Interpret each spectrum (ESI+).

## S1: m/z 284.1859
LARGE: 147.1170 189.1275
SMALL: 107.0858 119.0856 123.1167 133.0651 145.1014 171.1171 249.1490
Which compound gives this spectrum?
Composition C15H26NO4+; not identified further. It comes off at 7.7 min.
Assigned peaks: m/z 107.0858 C8H11+ (C7H15NO4 lost) | m/z 119.0856 C9H11+ (C6H15NO4 lost) | m/z 145.1014 C11H13+ (C4H13NO4 lost) | m/z 147.1170 C11H15+ (C4H11NO4 lost) | m/z 171.1171 C13H15+ (C2H11NO4 lost) | m/z 189.1275 C13H17O+ (C2H9NO3 lost)

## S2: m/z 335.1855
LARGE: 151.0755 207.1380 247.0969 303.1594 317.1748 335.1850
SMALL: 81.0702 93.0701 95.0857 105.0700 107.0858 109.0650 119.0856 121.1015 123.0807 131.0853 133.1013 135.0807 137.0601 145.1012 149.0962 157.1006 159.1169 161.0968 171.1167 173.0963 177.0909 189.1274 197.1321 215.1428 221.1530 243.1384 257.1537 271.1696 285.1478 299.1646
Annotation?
Composition C19H27O5+; not identified further. It comes off at 7.7 min.
Assigned peaks: m/z 81.0702 C6H9+ | m/z 93.0701 C7H9+ | m/z 95.0857 C7H11+ | m/z 105.0700 C8H9+ | m/z 107.0858 C8H11+ | m/z 109.0650 C7H9O+ | m/z 119.0856 C9H11+ | m/z 121.1015 C9H13+ | m/z 123.0807 C8H11O+ | m/z 131.0853 C10H11+ | m/z 133.1013 C10H13+ | m/z 135.0807 C9H11O+ | m/z 137.0601 C8H9O2+ (C11H18O3 lost) | m/z 145.1012 C11H13+ (C8H14O5 lost) | m/z 149.0962 C10H13O+ (C9H14O4 lost) | m/z 151.0755 C9H11O2+ (C10H16O3 lost) | m/z 157.1006 C12H13+ (C7H14O5 lost) | m/z 159.1169 C12H15+ (C7H12O5 lost) | m/z 161.0968 C11H13O+ (C8H14O4 lost) | m/z 171.1167 C13H15+ (C6H12O5 lost) | m/z 173.0963 C12H13O+ (C7H14O4 lost) | m/z 177.0909 C11H13O2+ (C8H14O3 lost) | m/z 189.1274 C13H17O+ (C6H10O4 lost) | m/z 197.1321 C15H17+ (C4H10O5 lost) | m/z 207.1380 C13H19O2+ (C6H8O3 lost) | m/z 215.1428 C15H19O+ (C4H8O4 lost) | m/z 221.1530 C14H21O2+ (C5H6O3 lost) | m/z 243.1384 C16H19O2+ (C3H8O3 lost) | m/z 247.0969 C14H15O4+ (C5H12O lost) | m/z 257.1537 C17H21O2+ (C2H6O3 lost) | m/z 271.1696 C18H23O2+ (CH2O2 + H2O lost) | m/z 299.1646 C19H23O3+ (2 H2O lost) | m/z 303.1594 C18H23O4+ (CH4O lost) | m/z 317.1748 C19H25O4+ (H2O lost) | m/z 335.1850 C19H27O5+ (precursor)

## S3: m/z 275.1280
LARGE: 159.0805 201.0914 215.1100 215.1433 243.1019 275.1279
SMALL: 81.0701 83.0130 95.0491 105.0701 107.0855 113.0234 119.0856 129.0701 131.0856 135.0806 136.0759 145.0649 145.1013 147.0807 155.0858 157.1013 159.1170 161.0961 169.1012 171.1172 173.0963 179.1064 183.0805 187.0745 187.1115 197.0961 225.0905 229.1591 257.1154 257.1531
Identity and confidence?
Composition C16H19O4+; not identified further. It comes off at 7.7 min.
Assigned peaks: m/z 81.0701 C6H9+ (C10H10O4 lost) | m/z 83.0130 C4H3O2+ (C12H16O2 lost) | m/z 95.0491 C6H7O+ (C10H12O3 lost) | m/z 105.0701 C8H9+ (C8H10O4 lost) | m/z 107.0855 C8H11+ (C8H8O4 lost) | m/z 113.0234 C5H5O3+ (C11H14O lost) | m/z 119.0856 C9H11+ (C7H8O4 lost) | m/z 129.0701 C10H9+ (C6H10O4 lost) | m/z 131.0856 C10H11+ (C6H8O4 lost) | m/z 135.0806 C9H11O+ (C7H8O3 lost) | m/z 145.0649 C10H9O+ (C6H10O3 lost) | m/z 145.1013 C11H13+ (C5H6O4 lost) | m/z 147.0807 C10H11O+ (C6H8O3 lost) | m/z 155.0858 C12H11+ (C4H8O4 lost) | m/z 157.1013 C12H13+ (C4H6O4 lost) | m/z 159.0805 C11H11O+ (C5H8O3 lost) | m/z 159.1170 C12H15+ (C4H4O4 lost) | m/z 161.0961 C11H13O+ (C5H6O3 lost) | m/z 169.1012 C13H13+ (C3H6O4 lost) | m/z 171.1172 C13H15+ (C3H4O4 lost) | m/z 173.0963 C12H13O+ (C4H6O3 lost) | m/z 179.1064 C11H15O2+ (C5H4O2 lost) | m/z 183.0805 C13H11O+ (C3H8O3 lost) | m/z 187.1115 C13H15O+ (C3H4O3 lost) | m/z 197.0961 C14H13O+ (C2H6O3 lost) | m/z 201.0914 C13H13O2+ (C3H6O2 lost) | m/z 225.0905 C15H13O2+ (CH6O2 lost) | m/z 243.1019 C15H15O3+ (CH4O lost) | m/z 275.1279 C16H19O4+ (precursor)

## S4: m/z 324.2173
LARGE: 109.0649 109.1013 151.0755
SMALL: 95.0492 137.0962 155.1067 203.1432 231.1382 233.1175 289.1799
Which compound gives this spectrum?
C18H30NO4+; most likely C18H26O4 as [M+NH4]+. No structure assigned. It comes off at 7.7 min.
Assigned peaks: m/z 109.0649 C7H9O+ | m/z 109.1013 C8H13+ | m/z 137.0962 C9H13O+ (C9H17NO3 lost) | m/z 151.0755 C9H11O2+ (C9H19NO2 lost) | m/z 231.1382 C15H19O2+ (C3H11NO2 lost) | m/z 289.1799 C18H25O3+ (H2O + NH3 lost)

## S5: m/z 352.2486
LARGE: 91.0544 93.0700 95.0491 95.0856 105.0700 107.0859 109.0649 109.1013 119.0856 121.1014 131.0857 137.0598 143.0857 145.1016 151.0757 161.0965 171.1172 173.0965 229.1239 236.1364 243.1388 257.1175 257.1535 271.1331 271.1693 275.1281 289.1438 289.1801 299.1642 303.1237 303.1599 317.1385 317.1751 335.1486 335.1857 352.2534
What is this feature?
C20H34NO4+; most likely C20H30O4 as [M+NH4]+. No structure assigned. It comes off at 7.8 min.
Assigned peaks: m/z 91.0544 C7H7+ | m/z 93.0700 C7H9+ | m/z 95.0491 C6H7O+ | m/z 95.0856 C7H11+ | m/z 105.0700 C8H9+ | m/z 107.0859 C8H11+ | m/z 109.0649 C7H9O+ | m/z 109.1013 C8H13+ | m/z 119.0856 C9H11+ | m/z 121.1014 C9H13+ | m/z 131.0857 C10H11+ | m/z 137.0598 C8H9O2+ | m/z 143.0857 C11H11+ | m/z 145.1016 C11H13+ | m/z 151.0757 C9H11O2+ | m/z 161.0965 C11H13O+ (C9H21NO3 lost) | m/z 171.1172 C13H15+ (C7H19NO4 lost) | m/z 173.0965 C12H13O+ (C8H21NO3 lost) | m/z 257.1535 C17H21O2+ (C3H13NO2 lost) | m/z 271.1693 C18H23O2+ (C2H11NO2 lost) | m/z 289.1801 C18H25O3+ (C2H9NO lost)

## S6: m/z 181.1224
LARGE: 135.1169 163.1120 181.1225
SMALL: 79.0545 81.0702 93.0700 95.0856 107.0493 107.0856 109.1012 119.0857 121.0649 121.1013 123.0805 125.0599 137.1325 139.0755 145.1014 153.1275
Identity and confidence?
[M+H]+, C11H16O2, CC1(C)CCCC2(C)OC(=O)C=C12, Dihydroactinidiolide [level 2] A positional isomer or stereoisomer could give the same spectrum. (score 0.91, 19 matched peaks). It comes off at 7.8 min.
Assigned peaks: m/z 79.0545 C6H7+ (C5H10O2 lost) | m/z 81.0702 C6H9+ (C5H8O2 lost) | m/z 93.0700 C7H9+ (C4H8O2 lost) | m/z 95.0856 C7H11+ (C4H6O2 lost) | m/z 107.0493 C7H7O+ (C4H10O lost) | m/z 107.0856 C8H11+ (C3H6O2 lost) | m/z 109.1012 C8H13+ (C3H4O2 lost) | m/z 119.0857 C9H11+ (C2H6O2 lost) | m/z 121.0649 C8H9O+ (C3H8O lost) | m/z 121.1013 C9H13+ (C2H4O2 lost) | m/z 123.0805 C8H11O+ (C3H6O lost) | m/z 125.0599 C7H9O2+ (C4H8 lost) | m/z 135.1169 C10H15+ (CH2O2 lost) | m/z 137.1325 C10H17+ (CO2 lost) | m/z 139.0755 C8H11O2+ (C3H6 lost) | m/z 145.1014 C11H13+ (2 H2O lost) | m/z 153.1275 C10H17O+ (CO lost) | m/z 163.1120 C11H15O+ (H2O lost) | m/z 181.1225 C11H17O2+ (precursor)

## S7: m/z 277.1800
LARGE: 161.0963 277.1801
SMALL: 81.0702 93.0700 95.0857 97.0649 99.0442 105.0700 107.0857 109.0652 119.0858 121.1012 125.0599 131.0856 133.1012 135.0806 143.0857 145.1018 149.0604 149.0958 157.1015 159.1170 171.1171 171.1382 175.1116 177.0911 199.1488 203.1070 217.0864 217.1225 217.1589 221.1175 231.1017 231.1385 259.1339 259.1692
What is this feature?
Composition C17H25O3+; not identified further. It comes off at 7.8 min.
Assigned peaks: m/z 81.0702 C6H9+ (C11H16O3 lost) | m/z 93.0700 C7H9+ (C10H16O3 lost) | m/z 95.0857 C7H11+ (C10H14O3 lost) | m/z 97.0649 C6H9O+ (C11H16O2 lost) | m/z 99.0442 C5H7O2+ (C12H18O lost) | m/z 105.0700 C8H9+ (C9H16O3 lost) | m/z 107.0857 C8H11+ (C9H14O3 lost) | m/z 109.0652 C7H9O+ (C10H16O2 lost) | m/z 119.0858 C9H11+ (C8H14O3 lost) | m/z 121.1012 C9H13+ (C8H12O3 lost) | m/z 125.0599 C7H9O2+ (C10H16O lost) | m/z 131.0856 C10H11+ (C7H14O3 lost) | m/z 133.1012 C10H13+ (C7H12O3 lost) | m/z 135.0806 C9H11O+ (C8H14O2 lost) | m/z 143.0857 C11H11+ (C6H14O3 lost) | m/z 145.1018 C11H13+ (C6H12O3 lost) | m/z 149.0604 C9H9O2+ (C8H16O lost) | m/z 149.0958 C10H13O+ (C7H12O2 lost) | m/z 157.1015 C12H13+ (C5H12O3 lost) | m/z 159.1170 C12H15+ (C5H10O3 lost) | m/z 161.0963 C11H13O+ (C6H12O2 lost) | m/z 171.1171 C13H15+ (C4H10O3 lost) | m/z 171.1382 C10H19O2+ (C7H6O lost) | m/z 175.1116 C12H15O+ (C5H10O2 lost) | m/z 177.0911 C11H13O2+ (C6H12O lost) | m/z 199.1488 C15H19+ (C2H6O3 lost) | m/z 203.1070 C13H15O2+ (C4H10O lost) | m/z 217.1225 C14H17O2+ (C3H8O lost) | m/z 217.1589 C15H21O+ (C2H4O2 lost) | m/z 221.1175 C13H17O3+ (C4H8 lost) | m/z 231.1385 C15H19O2+ (C2H6O lost) | m/z 259.1692 C17H23O2+ (H2O lost) | m/z 277.1801 C17H25O3+ (precursor)

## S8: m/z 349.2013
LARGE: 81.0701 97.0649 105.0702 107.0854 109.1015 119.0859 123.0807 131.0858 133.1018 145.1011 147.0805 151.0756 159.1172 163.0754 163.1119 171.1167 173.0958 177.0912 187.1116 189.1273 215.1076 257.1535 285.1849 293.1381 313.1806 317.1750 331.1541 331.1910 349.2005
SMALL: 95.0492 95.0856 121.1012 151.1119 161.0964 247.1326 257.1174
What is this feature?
Composition C20H29O5+; not identified further. It comes off at 7.8 min.
Assigned peaks: m/z 81.0701 C6H9+ | m/z 95.0492 C6H7O+ | m/z 95.0856 C7H11+ | m/z 97.0649 C6H9O+ | m/z 105.0702 C8H9+ | m/z 107.0854 C8H11+ | m/z 109.1015 C8H13+ | m/z 119.0859 C9H11+ | m/z 121.1012 C9H13+ | m/z 123.0807 C8H11O+ | m/z 131.0858 C10H11+ | m/z 133.1018 C10H13+ | m/z 145.1011 C11H13+ | m/z 147.0805 C10H11O+ | m/z 151.0756 C9H11O2+ (C11H18O3 lost) | m/z 151.1119 C10H15O+ (C10H14O4 lost) | m/z 159.1172 C12H15+ (C8H14O5 lost) | m/z 161.0964 C11H13O+ (C9H16O4 lost) | m/z 163.0754 C10H11O2+ (C10H18O3 lost) | m/z 163.1119 C11H15O+ (C9H14O4 lost) | m/z 171.1167 C13H15+ (C7H14O5 lost) | m/z 173.0958 C12H13O+ (C8H16O4 lost) | m/z 177.0912 C11H13O2+ (C9H16O3 lost) | m/z 187.1116 C13H15O+ (C7H14O4 lost) | m/z 189.1273 C13H17O+ (C7H12O4 lost) | m/z 215.1076 C14H15O2+ (C6H14O3 lost) | m/z 247.1326 C15H19O3+ (C5H10O2 lost) | m/z 257.1535 C17H21O2+ (C3H8O3 lost) | m/z 285.1849 C19H25O2+ (CH2O2 + H2O lost) | m/z 293.1381 C16H21O5+ (C4H8 lost) | m/z 313.1806 C20H25O3+ (2 H2O lost) | m/z 317.1750 C19H25O4+ (CH4O lost) | m/z 331.1910 C20H27O4+ (H2O lost) | m/z 349.2005 C20H29O5+ (precursor)

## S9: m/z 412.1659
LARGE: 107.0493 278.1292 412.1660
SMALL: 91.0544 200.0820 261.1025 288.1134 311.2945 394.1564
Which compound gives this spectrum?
Putatively Coelenteramide (C25H21N3O3, [M+H]+): OC(Cc1ccc(O)cc1)=Nc1ncc(-c2ccc(O)cc2)nc1Cc1ccccc1. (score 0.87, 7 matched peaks). It comes off at 7.8 min.
Assigned peaks: m/z 91.0544 C7H7+ benzyl/tropylium | m/z 107.0493 C7H7O+ hydroxybenzyl | m/z 200.0820 C11H10N3O+ | m/z 261.1025 C17H13N2O+ from *c1ncc(-c2ccc(O)cc2)nc1Cc1ccccc1 | m/z 278.1292 C17H16N3O+ (C8H6O2 lost) | m/z 288.1134 C18H14N3O+ (C7H8O2 lost) | m/z 394.1564 C25H20N3O2+ (H2O lost) | m/z 412.1660 C25H22N3O3+ (precursor)

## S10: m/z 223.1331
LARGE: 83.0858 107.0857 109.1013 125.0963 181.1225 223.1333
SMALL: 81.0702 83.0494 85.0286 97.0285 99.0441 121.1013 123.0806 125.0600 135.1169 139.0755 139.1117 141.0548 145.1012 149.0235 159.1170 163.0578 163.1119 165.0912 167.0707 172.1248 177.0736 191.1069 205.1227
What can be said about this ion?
Composition C13H19O3+; not identified further. It comes off at 7.8 min.
Assigned peaks: m/z 83.0494 C5H7O+ (C8H12O2 lost) | m/z 83.0858 C6H11+ (C7H8O3 lost) | m/z 85.0286 C4H5O2+ (C9H14O lost) | m/z 97.0285 C5H5O2+ (C8H14O lost) | m/z 99.0441 C5H7O2+ (C8H12O lost) | m/z 107.0857 C8H11+ (C5H8O3 lost) | m/z 109.1013 C8H13+ (C5H6O3 lost) | m/z 121.1013 C9H13+ (C4H6O3 lost) | m/z 125.0600 C7H9O2+ (C6H10O lost) | m/z 125.0963 C8H13O+ (C5H6O2 lost) | m/z 135.1169 C10H15+ (C3H4O3 lost) | m/z 139.0755 C8H11O2+ (C5H8O lost) | m/z 139.1117 C9H15O+ (C4H4O2 lost) | m/z 141.0548 C7H9O3+ (C6H10 lost) | m/z 145.1012 C11H13+ (C2H6O3 lost) | m/z 163.1119 C11H15O+ (C2H4O2 lost) | m/z 165.0912 C10H13O2+ (C3H6O lost) | m/z 181.1225 C11H17O2+ (C2H2O lost) | m/z 191.1069 C12H15O2+ (CH4O lost) | m/z 205.1227 C13H17O2+ (H2O lost) | m/z 223.1333 C13H19O3+ (precursor)

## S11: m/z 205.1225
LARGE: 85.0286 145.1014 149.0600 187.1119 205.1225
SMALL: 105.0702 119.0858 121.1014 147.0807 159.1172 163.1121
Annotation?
Composition C13H17O2+; not identified further. It comes off at 7.9 min.
Assigned peaks: m/z 85.0286 C4H5O2+ (C9H12 lost) | m/z 121.1014 C9H13+ (C4H4O2 lost) | m/z 145.1014 C11H13+ (C2H4O2 lost) | m/z 147.0807 C10H11O+ (C3H6O lost) | m/z 149.0600 C9H9O2+ (C4H8 lost) | m/z 159.1172 C12H15+ (CH2O2 lost) | m/z 163.1121 C11H15O+ (C2H2O lost) | m/z 187.1119 C13H15O+ (H2O lost) | m/z 205.1225 C13H17O2+ (precursor)

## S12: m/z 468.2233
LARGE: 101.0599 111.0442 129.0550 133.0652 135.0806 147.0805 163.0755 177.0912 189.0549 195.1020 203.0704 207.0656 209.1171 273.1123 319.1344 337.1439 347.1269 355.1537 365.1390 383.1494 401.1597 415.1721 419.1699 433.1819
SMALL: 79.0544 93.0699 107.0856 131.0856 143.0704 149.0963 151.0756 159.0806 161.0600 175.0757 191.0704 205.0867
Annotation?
C23H34NO9+; most likely C23H30O9 as [M+NH4]+. No structure assigned. It comes off at 7.9 min.
Assigned peaks: m/z 79.0544 C6H7+ | m/z 93.0699 C7H9+ | m/z 101.0599 C5H9O2+ | m/z 107.0856 C8H11+ | m/z 111.0442 C6H7O2+ | m/z 129.0550 C6H9O3+ | m/z 131.0856 C10H11+ | m/z 133.0652 C9H9O+ | m/z 135.0806 C9H11O+ | m/z 143.0704 C7H11O3+ | m/z 147.0805 C10H11O+ | m/z 149.0963 C10H13O+ | m/z 151.0756 C9H11O2+ | m/z 159.0806 C11H11O+ | m/z 161.0600 C10H9O2+ | m/z 163.0755 C10H11O2+ | m/z 175.0757 C11H11O2+ | m/z 177.0912 C11H13O2+ | m/z 189.0549 C11H9O3+ | m/z 191.0704 C11H11O3+ | m/z 195.1020 C11H15O3+ | m/z 203.0704 C12H11O3+ | m/z 205.0867 C12H13O3+ | m/z 207.0656 C11H11O4+ | m/z 209.1171 C12H17O3+ | m/z 273.1123 C16H17O4+ (C7H17NO5 lost) | m/z 337.1439 C21H21O4+ (C2H13NO5 lost) | m/z 355.1537 C21H23O5+ (C2H11NO4 lost) | m/z 365.1390 C22H21O5+ (CH13NO4 lost) | m/z 383.1494 C22H23O6+ (CH11NO3 lost) | m/z 401.1597 C22H25O7+ (CH9NO2 lost) | m/z 419.1699 C22H27O8+ (CH7NO lost)

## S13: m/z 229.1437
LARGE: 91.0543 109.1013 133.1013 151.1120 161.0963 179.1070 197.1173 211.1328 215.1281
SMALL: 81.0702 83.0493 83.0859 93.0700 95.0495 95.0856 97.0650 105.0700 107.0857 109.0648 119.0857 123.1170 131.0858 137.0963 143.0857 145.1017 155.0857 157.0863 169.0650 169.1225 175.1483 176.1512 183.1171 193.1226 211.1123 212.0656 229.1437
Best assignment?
C12H21O4+; most likely C12H20O4 as [M+H]+. No structure assigned. It comes off at 7.9 min.
Assigned peaks: m/z 81.0702 C6H9+ (C6H12O4 lost) | m/z 91.0543 C7H7+ (C5H14O4 lost) | m/z 93.0700 C7H9+ (C5H12O4 lost) | m/z 95.0856 C7H11+ (C5H10O4 lost) | m/z 97.0650 C6H9O+ (C6H12O3 lost) | m/z 105.0700 C8H9+ (C4H12O4 lost) | m/z 107.0857 C8H11+ (C4H10O4 lost) | m/z 109.0648 C7H9O+ (C5H12O3 lost) | m/z 109.1013 C8H13+ (C4H8O4 lost) | m/z 119.0857 C9H11+ (C3H10O4 lost) | m/z 123.1170 C9H15+ (C3H6O4 lost) | m/z 133.1013 C10H13+ (C2H8O4 lost) | m/z 143.0857 C11H11+ (CH10O4 lost) | m/z 151.1120 C10H15O+ (C2H6O3 lost) | m/z 157.0863 C8H13O3+ (C4H8O lost) | m/z 161.0963 C11H13O+ (CH8O3 lost) | m/z 169.1225 C10H17O2+ (C2H4O2 lost) | m/z 179.1070 C11H15O2+ (CH6O2 lost) | m/z 193.1226 C12H17O2+ (2 H2O lost) | m/z 197.1173 C11H17O3+ (CH4O lost) | m/z 211.1328 C12H19O3+ (H2O lost) | m/z 215.1281 C11H19O4+ (CH2 lost) | m/z 229.1437 C12H21O4+ (precursor)

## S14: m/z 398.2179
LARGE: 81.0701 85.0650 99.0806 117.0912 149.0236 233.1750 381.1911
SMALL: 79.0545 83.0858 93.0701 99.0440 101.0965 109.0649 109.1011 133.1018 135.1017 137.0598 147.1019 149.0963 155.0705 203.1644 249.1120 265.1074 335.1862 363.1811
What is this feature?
C20H32NO7+; most likely C20H28O7 as [M+NH4]+. No structure assigned. It comes off at 7.9 min.
Assigned peaks: m/z 79.0545 C6H7+ | m/z 81.0701 C6H9+ | m/z 83.0858 C6H11+ | m/z 85.0650 C5H9O+ | m/z 99.0806 C6H11O+ | m/z 101.0965 C6H13O+ | m/z 109.0649 C7H9O+ | m/z 117.0912 C6H13O2+ | m/z 135.1017 C6H15O3+ | m/z 137.0598 C8H9O2+ | m/z 149.0236 C8H5O3+ | m/z 233.1750 C12H25O4+ (C8H7NO3 lost) | m/z 249.1120 C14H17O4+ (C6H15NO3 lost) | m/z 335.1862 C19H27O5+ (CH5NO2 lost) | m/z 363.1811 C20H27O6+ (H2O + NH3 lost) | m/z 381.1911 C20H29O7+ (NH3 lost)

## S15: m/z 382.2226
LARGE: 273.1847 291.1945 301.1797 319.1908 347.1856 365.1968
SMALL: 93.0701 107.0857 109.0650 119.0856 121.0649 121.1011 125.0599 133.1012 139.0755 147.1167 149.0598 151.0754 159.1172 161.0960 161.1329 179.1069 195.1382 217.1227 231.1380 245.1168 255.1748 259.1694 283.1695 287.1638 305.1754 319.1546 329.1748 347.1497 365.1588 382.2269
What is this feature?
C20H32NO6+; most likely C20H28O6 as [M+NH4]+. No structure assigned. It comes off at 7.9 min.
Assigned peaks: m/z 93.0701 C7H9+ | m/z 107.0857 C8H11+ | m/z 109.0650 C7H9O+ | m/z 119.0856 C9H11+ | m/z 121.1011 C9H13+ | m/z 125.0599 C7H9O2+ | m/z 133.1012 C10H13+ | m/z 139.0755 C8H11O2+ | m/z 147.1167 C11H15+ | m/z 149.0598 C9H9O2+ | m/z 151.0754 C9H11O2+ | m/z 161.0960 C11H13O+ | m/z 161.1329 C12H17+ | m/z 179.1069 C11H15O2+ | m/z 195.1382 C12H19O2+ (C8H13NO4 lost) | m/z 217.1227 C14H17O2+ (C6H15NO4 lost) | m/z 231.1380 C15H19O2+ (C5H13NO4 lost) | m/z 255.1748 C18H23O+ (C2H9NO5 lost) | m/z 259.1694 C17H23O2+ (C3H9NO4 lost) | m/z 273.1847 C18H25O2+ (C2H7NO4 lost) | m/z 283.1695 C19H23O2+ (CH9NO4 lost) | m/z 287.1638 C18H23O3+ (C2H9NO3 lost) | m/z 301.1797 C19H25O3+ (CH7NO3 lost) | m/z 305.1754 C18H25O4+ (C2H7NO2 lost) | m/z 319.1546 C18H23O5+ (C2H9NO lost) | m/z 319.1908 C19H27O4+ (CH5NO2 lost) | m/z 329.1748 C20H25O4+ (2 H2O + NH3 lost) | m/z 347.1856 C20H27O5+ (H2O + NH3 lost) | m/z 365.1968 C20H29O6+ (NH3 lost) | m/z 382.2269 C20H32NO6+ (precursor)

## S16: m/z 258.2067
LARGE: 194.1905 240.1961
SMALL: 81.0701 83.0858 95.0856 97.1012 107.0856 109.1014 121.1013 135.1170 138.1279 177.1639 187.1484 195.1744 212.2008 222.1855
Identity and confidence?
C14H28NO3+; most likely C14H27NO3 as [M+H]+. No structure assigned. It comes off at 7.9 min.
Candidates for C14H27NO3 [M+H]+, with the chance of each: 0.12 14-amino-14-oxotetradecanoic acid, NC(=O)CCCCCCCCCCCCC(=O)O (in silico) | 0.06 14-amino-7-oxotetradecanoic acid, NCCCCCCCC(=O)CCCCCC(=O)O | 0.82 other
Assigned peaks: m/z 81.0701 C6H9+ (C8H19NO3 lost) | m/z 95.0856 C7H11+ (C7H17NO3 lost) | m/z 97.1012 C7H13+ (C7H15NO3 lost) | m/z 121.1013 C9H13+ (C5H15NO3 lost) | m/z 135.1170 C10H15+ (C4H13NO3 lost) | m/z 138.1279 C9H16N+ (C5H12O3 lost) | m/z 177.1639 C13H21+ (CH7NO3 lost) | m/z 194.1905 C13H24N+ (CH2O2 + H2O lost) | m/z 195.1744 C13H23O+ (CH5NO2 lost) | m/z 212.2008 C13H26NO+ (CH2O2 lost) | m/z 222.1855 C14H24NO+ (2 H2O lost) | m/z 240.1961 C14H26NO2+ (H2O lost)

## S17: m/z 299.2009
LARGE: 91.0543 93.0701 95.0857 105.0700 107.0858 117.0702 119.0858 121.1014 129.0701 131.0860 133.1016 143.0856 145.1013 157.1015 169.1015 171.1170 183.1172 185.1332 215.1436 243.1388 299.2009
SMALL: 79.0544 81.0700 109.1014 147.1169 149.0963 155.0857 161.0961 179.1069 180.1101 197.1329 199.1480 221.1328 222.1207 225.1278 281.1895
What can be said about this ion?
Composition C20H27O2+; not identified further. It comes off at 8.0 min.
Assigned peaks: m/z 79.0544 C6H7+ | m/z 81.0700 C6H9+ | m/z 91.0543 C7H7+ | m/z 93.0701 C7H9+ | m/z 95.0857 C7H11+ | m/z 105.0700 C8H9+ (C12H18O2 lost) | m/z 107.0858 C8H11+ (C12H16O2 lost) | m/z 109.1014 C8H13+ (C12H14O2 lost) | m/z 117.0702 C9H9+ (C11H18O2 lost) | m/z 119.0858 C9H11+ (C11H16O2 lost) | m/z 121.1014 C9H13+ (C11H14O2 lost) | m/z 129.0701 C10H9+ (C10H18O2 lost) | m/z 131.0860 C10H11+ (C10H16O2 lost) | m/z 133.1016 C10H13+ (C10H14O2 lost) | m/z 143.0856 C11H11+ (C9H16O2 lost) | m/z 145.1013 C11H13+ (C9H14O2 lost) | m/z 147.1169 C11H15+ (C9H12O2 lost) | m/z 149.0963 C10H13O+ (C10H14O lost) | m/z 155.0857 C12H11+ (C8H16O2 lost) | m/z 157.1015 C12H13+ (C8H14O2 lost) | m/z 161.0961 C11H13O+ (C9H14O lost) | m/z 169.1015 C13H13+ (C7H14O2 lost) | m/z 171.1170 C13H15+ (C7H12O2 lost) | m/z 179.1069 C11H15O2+ (C9H12 lost) | m/z 183.1172 C14H15+ (C6H12O2 lost) | m/z 185.1332 C14H17+ (C6H10O2 lost) | m/z 197.1329 C15H17+ (C5H10O2 lost) | m/z 199.1480 C15H19+ (C5H8O2 lost) | m/z 215.1436 C15H19O+ (C5H8O lost) | m/z 221.1328 C17H17+ (C3H10O2 lost) | m/z 225.1278 C16H17O+ (C4H10O lost) | m/z 243.1388 C16H19O2+ (C4H8 lost) | m/z 281.1895 C20H25O+ (H2O lost) | m/z 299.2009 C20H27O2+ (precursor)

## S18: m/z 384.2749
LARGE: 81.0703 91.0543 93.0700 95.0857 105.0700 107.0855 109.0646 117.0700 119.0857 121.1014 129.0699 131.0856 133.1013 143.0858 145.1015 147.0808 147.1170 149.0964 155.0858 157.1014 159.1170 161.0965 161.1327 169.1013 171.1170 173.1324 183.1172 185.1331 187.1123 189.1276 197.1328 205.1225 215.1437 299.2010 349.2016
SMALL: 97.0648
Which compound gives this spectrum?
Composition C21H38NO5+; not identified further. It comes off at 8.0 min.
Assigned peaks: m/z 81.0703 C6H9+ | m/z 91.0543 C7H7+ | m/z 93.0700 C7H9+ | m/z 95.0857 C7H11+ | m/z 97.0648 C6H9O+ | m/z 105.0700 C8H9+ | m/z 107.0855 C8H11+ | m/z 109.0646 C7H9O+ | m/z 117.0700 C9H9+ | m/z 119.0857 C9H11+ | m/z 121.1014 C9H13+ | m/z 129.0699 C10H9+ | m/z 131.0856 C10H11+ | m/z 133.1013 C10H13+ | m/z 143.0858 C11H11+ | m/z 145.1015 C11H13+ | m/z 147.0808 C10H11O+ | m/z 147.1170 C11H15+ | m/z 149.0964 C10H13O+ | m/z 155.0858 C12H11+ | m/z 157.1014 C12H13+ | m/z 159.1170 C12H15+ | m/z 161.0965 C11H13O+ | m/z 161.1327 C12H17+ | m/z 169.1013 C13H13+ | m/z 171.1170 C13H15+ | m/z 173.1324 C13H17+ | m/z 183.1172 C14H15+ | m/z 185.1331 C14H17+ (C7H21NO5 lost) | m/z 187.1123 C13H15O+ (C8H23NO4 lost) | m/z 189.1276 C13H17O+ (C8H21NO4 lost) | m/z 197.1328 C15H17+ (C6H21NO5 lost) | m/z 205.1225 C13H17O2+ (C8H21NO3 lost) | m/z 299.2010 C20H27O2+ (CH11NO3 lost)

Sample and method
Source given for the study: Ocean Environmental Samples
Mass spectrometer: Q Exactive
Method: Q Exactive
Title: 220420 EcoHABMBARI0421 EnvMetabOrbi
